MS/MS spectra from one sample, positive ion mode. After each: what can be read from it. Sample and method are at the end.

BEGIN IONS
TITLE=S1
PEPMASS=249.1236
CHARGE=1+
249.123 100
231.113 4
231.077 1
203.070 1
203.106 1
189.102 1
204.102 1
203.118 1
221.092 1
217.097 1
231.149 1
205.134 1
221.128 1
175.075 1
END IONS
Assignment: The ion is C13H17N2O3+. (p = 0.99). Retention 142 s.
Peak formulas, by exact mass: 249.123: precursor; 231.113: C13H15N2O2+ loss of H2O; 221.128: C12H17N2O2+ loss of CO; 221.092: C11H13N2O3+ loss of C2H4; 217.097: C12H13N2O2+ loss of CH4O; 205.134: C12H17N2O+ loss of CO2; 204.102: C12H14NO2+ loss of CH3NO; 203.070: C12H11O3+ loss of CH6N2; 189.102: C11H13N2O+ loss of C2H4O2; 175.075: C11H11O2+ loss of C2H6N2O

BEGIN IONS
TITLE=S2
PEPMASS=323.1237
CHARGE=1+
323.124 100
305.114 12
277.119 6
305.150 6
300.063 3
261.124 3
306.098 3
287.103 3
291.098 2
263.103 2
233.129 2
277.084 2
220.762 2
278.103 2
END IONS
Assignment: The ion is C15H19N2O6+. (p = 1.00). Retention 143 s.
Peak formulas, by exact mass: 323.124: precursor; 306.098: C15H16NO6+ loss of NH3; 305.114: C15H17N2O5+ loss of H2O; 291.098: C14H15N2O5+ loss of CH4O; 287.103: C15H15N2O4+ loss of 2 H2O; 278.103: C14H16NO5+ loss of CH3NO; 277.119: C14H17N2O4+ loss of CH2O2; 277.084: C13H13N2O5+ loss of C2H6O; 263.103: C13H15N2O4+ loss of C2H4O2; 261.124: C14H17N2O3+ loss of CH2O3; 233.129: C13H17N2O2+ loss of C2H2O4

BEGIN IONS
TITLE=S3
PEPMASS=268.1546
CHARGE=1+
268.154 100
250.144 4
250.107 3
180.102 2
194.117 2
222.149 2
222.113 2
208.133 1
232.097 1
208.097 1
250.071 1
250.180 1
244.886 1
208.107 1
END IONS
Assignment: The ion is C14H22NO4+. (p = 0.92). Retention 143 s.
Peak formulas, by exact mass: 268.154: precursor; 250.144: C14H20NO3+ loss of H2O; 222.149: C13H20NO2+ loss of CH2O2; 222.113: C12H16NO3+ loss of C2H6O; 208.133: C12H18NO2+ loss of C2H4O2; 208.097: C11H14NO3+ loss of C3H8O; 194.117: C11H16NO2+ loss of C3H6O2; 180.102: C10H14NO2+ loss of C4H8O2

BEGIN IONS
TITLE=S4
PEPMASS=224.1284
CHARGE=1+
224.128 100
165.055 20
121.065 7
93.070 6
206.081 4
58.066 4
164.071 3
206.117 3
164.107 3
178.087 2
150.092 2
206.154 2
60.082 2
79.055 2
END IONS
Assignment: The ion is C12H18NO3+. (p = 1.00). Retention 144 s.
Peak formulas, by exact mass: 224.128: precursor; 206.117: C12H16NO2+ loss of H2O; 178.087: C10H12NO2+ loss of C2H6O; 165.055: C9H9O3+ loss of C3H9N; 164.107: C10H14NO+ loss of C2H4O2; 164.071: C9H10NO2+ loss of C3H8O; 150.092: C9H12NO+ loss of C3H6O2; 121.065: C8H9O+ loss of C4H9NO2; 93.070: C7H9+ loss of C5H9NO3; 79.055: C6H7+ loss of C6H11NO3; 60.082: C3H10N+ loss of C9H8O3; 58.066: C3H8N+ loss of C9H10O3

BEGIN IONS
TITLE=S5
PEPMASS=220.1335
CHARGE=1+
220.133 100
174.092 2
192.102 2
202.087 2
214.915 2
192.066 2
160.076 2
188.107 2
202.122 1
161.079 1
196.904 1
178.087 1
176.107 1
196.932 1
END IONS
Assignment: The ion is C13H18NO2+. (p = 0.95). Retention 145 s.
Peak formulas, by exact mass: 220.133: precursor; 202.122: C13H16NO+ loss of H2O; 192.102: C11H14NO2+ loss of C2H4; 188.107: C12H14NO+ loss of CH4O; 178.087: C10H12NO2+ loss of C3H6; 176.107: C11H14NO+ loss of C2H4O; 174.092: C11H12NO+ loss of C2H6O; 160.076: C10H10NO+ loss of C3H8O

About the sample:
Listed for the study as a whole: Synechococcus, environmental samples
Instrument: Orbitrap QExactive HF
Preparation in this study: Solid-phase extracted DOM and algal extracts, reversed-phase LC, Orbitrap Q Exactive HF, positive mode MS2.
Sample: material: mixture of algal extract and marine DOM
Dataset: DOM Interlab-LCMS 2021 - lab15
